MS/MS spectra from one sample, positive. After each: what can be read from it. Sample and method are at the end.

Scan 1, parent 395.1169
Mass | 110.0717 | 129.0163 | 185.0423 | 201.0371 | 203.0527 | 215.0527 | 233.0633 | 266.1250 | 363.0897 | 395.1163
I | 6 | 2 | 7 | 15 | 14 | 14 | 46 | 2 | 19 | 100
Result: Ion C13H24NaO12+, likely [M+Na]+ of C13H24O12; structure open. Eluted at 0.3 min.
Possible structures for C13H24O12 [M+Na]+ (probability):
- COC1(OC2(CO)OC(CO)C(O)C2O)OC(CO)C(O)C(O)C1O, p=46%
- COC1(OC2OC(CO)C(O)C(O)C2O)OC(CO)C(O)C(O)C1O, p=29%
- COC1(O)C(O)C(CO)OC(OC2C(CO)OC(O)C(O)C2O)C1O, p=4%
- not listed, p=21%
Peak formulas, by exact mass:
- 129.0163 = C3H6NaO4+
- 185.0423 = C6H10NaO5+
- 201.0371 = C6H10NaO6+
- 203.0527 = C6H12NaO6+
- 215.0527 = C7H12NaO6+
- 233.0633 = C7H14NaO7+
- 395.1163 = C13H24NaO12+ precursor

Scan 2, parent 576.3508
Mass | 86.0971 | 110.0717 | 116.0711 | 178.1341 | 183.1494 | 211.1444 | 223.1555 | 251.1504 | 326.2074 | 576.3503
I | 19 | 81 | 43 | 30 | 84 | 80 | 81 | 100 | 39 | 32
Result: Ion C28H46N7O6+, likely [M+H]+ of C28H45N7O6; structure open. Likely class: Polypeptides. Eluted at 0.4 min.
Possible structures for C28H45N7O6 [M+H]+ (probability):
- CC(C)CC(NC(=O)C1CCCN1C(=O)C(CC(C)C)NC(=O)C(N)Cc1cnc[nH]1)C(=O)N1CCCC1C(=O)O, p=30%
- CC(C)CC(N)C(=O)NC(Cc1cnc[nH]1)C(=O)N1CCCC1C(=O)NC(CC(C)C)C(=O)N1CCCC1C(=O)O (in silico), p=4%
- not listed, p=66%
Peak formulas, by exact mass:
- 86.0971 = C5H12N+
- 110.0717 = C5H8N3+
- 116.0711 = C5H10NO2+
- 178.1341 = C10H16N3+
- 183.1494 = C10H19N2O+
- 211.1444 = C11H19N2O2+
- 326.2074 = C14H26N6O3+•
- 576.3503 = C28H46N7O6+ precursor

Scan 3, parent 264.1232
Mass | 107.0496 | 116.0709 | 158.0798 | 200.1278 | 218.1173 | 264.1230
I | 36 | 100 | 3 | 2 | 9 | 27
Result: Ion C14H18NO4+, likely [M+H]+ of C14H17NO4; structure open. Eluted at 0.5 min.
Possible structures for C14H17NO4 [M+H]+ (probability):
- O=C(O)C1CCCN1C(=O)CCc1ccc(O)cc1 (in silico), p=21%
- not listed, p=79%
Peak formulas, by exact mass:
- 107.0496 = C7H7O+
- 116.0709 = C5H10NO2+
- 218.1173 = C13H16NO2+ (CH2O2 lost)
- 264.1230 = C14H18NO4+ precursor

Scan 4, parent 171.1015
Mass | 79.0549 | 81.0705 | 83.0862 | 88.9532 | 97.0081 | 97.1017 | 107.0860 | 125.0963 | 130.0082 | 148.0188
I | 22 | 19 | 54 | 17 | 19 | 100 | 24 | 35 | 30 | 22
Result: Ion formula C9H15O3+; adduct and structure open. Eluted at 3.5 min.
Possible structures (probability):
- Azelaic acid, O=C(O)CCCCCCCC(=O)O as [M+H-H2O]+, p=21%
- oxecane-2,10-dione, O=C1CCCCCCCC(=O)O1 as [M+H]+, p=6%
- not listed, p=73%
Peak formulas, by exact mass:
- 79.0549 = C6H7+ (C3H8O3 lost)
- 81.0705 = C6H9+ (C3H6O3 lost)
- 83.0862 = C6H11+ (C3H4O3 lost)
- 97.1017 = C7H13+ (C2H2O3 lost)
- 107.0860 = C8H11+ (CH2O2 + H2O lost)
- 125.0963 = C8H13O+ (CH2O2 lost)

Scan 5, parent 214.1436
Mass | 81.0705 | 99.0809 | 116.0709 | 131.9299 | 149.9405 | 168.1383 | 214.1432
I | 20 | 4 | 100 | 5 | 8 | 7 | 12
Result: Ion C11H20NO3+, likely [M+H]+ of C11H19NO3; structure open. Likely class: Carboxylic acids and derivatives. Eluted at 3.9 min.
Possible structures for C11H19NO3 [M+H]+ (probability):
- 1-(4-methylpentanoyl)pyrrolidine-2-carboxylic acid, CC(C)CCC(=O)N1CCCC1C(=O)O (in silico), p=10%
- 1-hexanoylpyrrolidine-2-carboxylic acid, CCCCCC(=O)N1CCCC1C(=O)O, p=4%
- not listed, p=86%
Peak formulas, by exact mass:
- 81.0705 = C6H9+
- 99.0809 = C6H11O+
- 116.0709 = C5H10NO2+ (C6H10O lost)
- 168.1383 = C10H18NO+ (CH2O2 lost)
- 214.1432 = C11H20NO3+ precursor

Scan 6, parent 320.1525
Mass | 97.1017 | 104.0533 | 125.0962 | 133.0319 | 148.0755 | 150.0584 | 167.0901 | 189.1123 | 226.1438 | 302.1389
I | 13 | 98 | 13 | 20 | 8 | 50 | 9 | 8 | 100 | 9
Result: Ion C14H26NO5S+, likely [M+H]+ of C14H25NO5S; structure open. Eluted at 4.0 min.
Possible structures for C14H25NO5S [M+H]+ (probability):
- CSCCC(NC(=O)CCCCCCCC(=O)O)C(=O)O (in silico), p=22%
- not listed, p=78%
Peak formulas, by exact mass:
- 97.1017 = C7H13+
- 104.0533 = C4H10NS+
- 125.0962 = C8H13O+
- 133.0319 = C5H9O2S+
- 148.0755 = C9H10NO+
- 150.0584 = C5H12NO2S+
- 167.0901 = C10H15S+
- 189.1123 = C9H17O4+
- 226.1438 = C12H20NO3+ (C2H6O2S lost)

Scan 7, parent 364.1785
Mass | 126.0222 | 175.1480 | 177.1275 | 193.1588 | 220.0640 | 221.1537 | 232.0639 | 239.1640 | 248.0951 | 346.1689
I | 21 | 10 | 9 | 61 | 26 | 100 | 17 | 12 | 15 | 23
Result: Ion C16H30NO6S+, likely [M+H]+ of C16H29NO6S; structure open. Likely class: Fatty Acyls. Eluted at 4.1 min.
Possible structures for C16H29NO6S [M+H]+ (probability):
- CCCCCC(=O)CCC(=O)CCCCC(=O)NCCS(=O)(=O)O (in silico), p=15%
- CCCCCC(=O)CCCC(=O)CCCC(=O)NCCS(=O)(=O)O (in silico), p=3%
- not listed, p=82%
Peak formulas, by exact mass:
- 126.0222 = C2H8NO3S+
- 175.1480 = C13H19+
- 177.1275 = C12H17O+
- 193.1588 = C13H21O+
- 220.0640 = C8H14NO4S+
- 221.1537 = C14H21O2+
- 232.0639 = C9H14NO4S+
- 239.1640 = C14H23O3+
- 248.0951 = C10H18NO4S+
- 346.1689 = C16H28NO5S+ (H2O lost)

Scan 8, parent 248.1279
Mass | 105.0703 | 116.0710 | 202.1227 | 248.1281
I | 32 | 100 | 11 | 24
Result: C14H17NO3, [M+H]+, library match (level 2). SMILES c1cccc(CCC(=O)N2CCCC2C(=O)O)c1. Eluted at 4.1 min.
Peak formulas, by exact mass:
- 105.0703 = C8H9+ (piece *CCc1ccccc1)
- 116.0710 = C5H10NO2+ (piece *N1CCCC1C(=O)O)
- 202.1227 = C13H16NO+ (CH2O2 lost)
- 248.1281 = C14H18NO3+ precursor

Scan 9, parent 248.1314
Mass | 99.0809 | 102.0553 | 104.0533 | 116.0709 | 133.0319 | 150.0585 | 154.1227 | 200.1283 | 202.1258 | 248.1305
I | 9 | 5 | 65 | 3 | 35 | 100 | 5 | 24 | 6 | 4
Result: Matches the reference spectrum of Met-C6:0. Formula C11H21NO3S, ion [M+H]+, structure CCCCCC(=O)NC(CCSC)C(=O)O. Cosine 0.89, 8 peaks. Eluted at 4.3 min.
Peak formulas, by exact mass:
- 99.0809 = C6H11O+ (piece *C(=O)CCCCC)
- 102.0553 = C4H8NO2+
- 104.0533 = C4H10NS+
- 133.0319 = C5H9O2S+ (piece *C(CCSC)C(=O)O)
- 150.0585 = C5H12NO2S+ (piece *NC(CCSC)C(=O)O)
- 154.1227 = C9H16NO+ (C2H6O2S lost)
- 200.1283 = C10H18NO3+ (CH4S lost)
- 202.1258 = C10H20NOS+ (CH2O2 lost)
- 248.1305 = C11H22NO3S+ precursor

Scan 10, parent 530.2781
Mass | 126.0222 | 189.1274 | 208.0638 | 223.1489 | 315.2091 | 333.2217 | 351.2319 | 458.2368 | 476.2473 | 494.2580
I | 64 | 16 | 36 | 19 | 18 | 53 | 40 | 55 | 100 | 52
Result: Ion C26H44NO8S+, likely [M+H]+ of C26H43NO8S; structure open. Likely class: Steroids and steroid derivatives. Eluted at 4.4 min.
Possible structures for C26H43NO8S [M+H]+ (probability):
- CC(C=CC(=O)NCCS(=O)(=O)O)C1CCC2C3C(O)C(O)C4CC(O)CCC4(C)C3CC(O)C12C, p=27%
- CC(C=CC(=O)NCCS(=O)(=O)O)C1CCC2C3C(O)C(O)C4CC(O)C(O)CC4(C)C3CCC12C (in silico), p=3%
- not listed, p=70%
Peak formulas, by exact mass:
- 126.0222 = C2H8NO3S+
- 189.1274 = C13H17O+
- 208.0638 = C7H14NO4S+
- 223.1489 = C17H19+
- 333.2217 = C24H29O+
- 458.2368 = C26H36NO4S+ (H8O4 lost)
- 476.2473 = C26H38NO5S+ (3 H2O lost)
- 494.2580 = C26H40NO6S+ (2 H2O lost)

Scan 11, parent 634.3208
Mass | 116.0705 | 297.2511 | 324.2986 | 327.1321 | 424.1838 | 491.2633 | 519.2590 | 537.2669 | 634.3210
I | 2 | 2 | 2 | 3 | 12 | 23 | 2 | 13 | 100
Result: No annotation. Eluted at 4.5 min.

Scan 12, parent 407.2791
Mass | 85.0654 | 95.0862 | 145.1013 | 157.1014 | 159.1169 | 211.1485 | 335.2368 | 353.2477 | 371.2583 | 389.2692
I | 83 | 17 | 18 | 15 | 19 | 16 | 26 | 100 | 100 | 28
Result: Ion C24H39O5+, likely [M+H]+ of C24H38O5; structure open. Eluted at 4.6 min.
Peak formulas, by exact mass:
- 85.0654 = C5H9O+
- 95.0862 = C7H11+
- 145.1013 = C11H13+
- 157.1014 = C12H13+
- 159.1169 = C12H15+
- 211.1485 = C16H19+
- 353.2477 = C24H33O2+ (3 H2O lost)
- 371.2583 = C24H35O3+ (2 H2O lost)
- 389.2692 = C24H37O4+ (H2O lost)

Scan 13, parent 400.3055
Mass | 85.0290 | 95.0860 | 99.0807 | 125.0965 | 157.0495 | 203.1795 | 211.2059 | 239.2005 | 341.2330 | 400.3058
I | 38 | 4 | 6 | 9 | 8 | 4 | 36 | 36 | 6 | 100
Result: Level 3: CAR 15:1;O | C22H41NO5 | [M+H]+. Eluted at 4.8 min.
Peak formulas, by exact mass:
- 85.0290 = C4H5O2+
- 95.0860 = C7H11+
- 99.0807 = C6H11O+
- 125.0965 = C8H13O+
- 157.0495 = C7H9O4+
- 203.1795 = C15H23+
- 211.2059 = C14H27O+
- 239.2005 = C15H27O2+
- 341.2330 = C19H33O5+ (C3H9N lost)
- 400.3058 = C22H42NO5+ precursor

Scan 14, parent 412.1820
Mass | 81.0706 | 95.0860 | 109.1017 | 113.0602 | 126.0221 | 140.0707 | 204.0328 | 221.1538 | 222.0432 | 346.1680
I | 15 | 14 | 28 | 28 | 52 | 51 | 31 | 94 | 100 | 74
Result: Ion C18H27FN5O3S+; neutral C18H26FN5O3S, RDBE 8; structure open. Eluted at 5.1 min.
Peak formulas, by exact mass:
- 81.0706 = C6H9+
- 95.0860 = C7H11+
- 109.1017 = C8H13+
- 113.0602 = C6H9O2+
- 140.0707 = C7H10NO2+
- 221.1538 = C14H21O2+
- 222.0432 = C8H5FN5O2+
- 346.1680 = C17H21FN5O2+ (CH6OS lost)

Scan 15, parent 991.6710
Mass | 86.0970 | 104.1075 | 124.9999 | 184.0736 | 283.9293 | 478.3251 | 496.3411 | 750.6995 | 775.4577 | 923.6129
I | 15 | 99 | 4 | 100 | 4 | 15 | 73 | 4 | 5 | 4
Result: Ion formula C48H101N2O14P2+; adduct and structure open. Likely class: Glycerophospholipids. Eluted at 6.0 min.
Peak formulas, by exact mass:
- 86.0970 = C5H12N+
- 104.1075 = C5H14NO+
- 184.0736 = C5H15NO4P+
- 496.3411 = C24H51NO7P+
- 923.6129 = C43H93N2O14P2+ (C5H8 lost)

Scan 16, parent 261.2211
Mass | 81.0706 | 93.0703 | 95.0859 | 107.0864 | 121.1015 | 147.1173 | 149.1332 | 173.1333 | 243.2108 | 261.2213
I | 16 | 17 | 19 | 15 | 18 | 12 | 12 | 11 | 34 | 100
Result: Ion formula C18H29O+; adduct and structure open. Likely class: Fatty Acyls. Eluted at 6.6 min.
Peak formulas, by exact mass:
- 81.0706 = C6H9+
- 93.0703 = C7H9+
- 95.0859 = C7H11+
- 107.0864 = C8H11+
- 147.1173 = C11H15+
- 149.1332 = C11H17+
- 173.1333 = C13H17+ (C5H12O lost)
- 243.2108 = C18H27+ (H2O lost)
- 261.2213 = C18H29O+ precursor

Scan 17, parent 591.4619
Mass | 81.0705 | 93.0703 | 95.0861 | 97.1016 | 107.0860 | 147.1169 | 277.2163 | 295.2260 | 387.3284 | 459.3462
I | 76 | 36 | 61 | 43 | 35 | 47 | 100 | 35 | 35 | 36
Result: Ion formula C36H63O6+; adduct and structure open. Eluted at 7.0 min.
Peak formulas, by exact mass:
- 81.0705 = C6H9+
- 93.0703 = C7H9+
- 95.0861 = C7H11+
- 97.1016 = C7H13+
- 107.0860 = C8H11+
- 147.1169 = C11H15+
- 277.2163 = C18H29O2+

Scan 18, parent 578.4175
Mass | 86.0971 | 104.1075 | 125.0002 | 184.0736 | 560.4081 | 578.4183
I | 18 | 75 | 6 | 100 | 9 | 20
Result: [M+H]+ of LPC 22:1, C30H60NO7P (rule-based lipid annotation). Eluted at 7.0 min.
Peak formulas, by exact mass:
- 86.0971 = C5H12N+
- 104.1075 = C5H14NO+
- 125.0002 = C2H6O4P+
- 184.0736 = C5H15NO4P+
- 560.4081 = C30H59NO6P+ (H2O lost)
- 578.4183 = C30H61NO7P+ precursor

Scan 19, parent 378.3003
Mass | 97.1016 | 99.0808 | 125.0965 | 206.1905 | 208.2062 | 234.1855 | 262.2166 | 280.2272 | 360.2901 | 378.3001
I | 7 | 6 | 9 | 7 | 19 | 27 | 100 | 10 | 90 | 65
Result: Ion formula C23H40NO3+; adduct and structure open. Eluted at 7.2 min.
Peak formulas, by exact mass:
- 97.1016 = C7H13+
- 99.0808 = C6H11O+
- 125.0965 = C8H13O+
- 206.1905 = C14H24N+
- 208.2062 = C14H26N+
- 234.1855 = C15H24NO+
- 262.2166 = C17H28NO+
- 280.2272 = C17H30NO2+ (C6H10O lost)
- 360.2901 = C23H38NO2+ (H2O lost)
- 378.3001 = C23H40NO3+ precursor

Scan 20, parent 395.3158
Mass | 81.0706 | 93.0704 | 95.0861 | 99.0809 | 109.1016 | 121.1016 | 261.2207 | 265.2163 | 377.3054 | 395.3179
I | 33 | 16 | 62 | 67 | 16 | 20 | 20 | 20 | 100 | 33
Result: Ion formula C24H43O4+; adduct and structure open. Eluted at 7.3 min.
Peak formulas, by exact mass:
- 81.0706 = C6H9+
- 93.0704 = C7H9+
- 95.0861 = C7H11+
- 99.0809 = C6H11O+
- 109.1016 = C8H13+
- 265.2163 = C17H29O2+
- 377.3054 = C24H41O3+ (H2O lost)
- 395.3179 = C24H43O4+ precursor

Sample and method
Source: Mus musculus
Mass spectrometer: Q Exactive
Method: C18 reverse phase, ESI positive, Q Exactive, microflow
Diet phase: returned to normal diet
Material: feces
Health: healthy
Time: day 4
Extract: methanol-water (4:1)
Treatment: iron-supplemented diet (0.6% Fe)
Dataset: 09182020 Mouse diet study microflow
MassIVE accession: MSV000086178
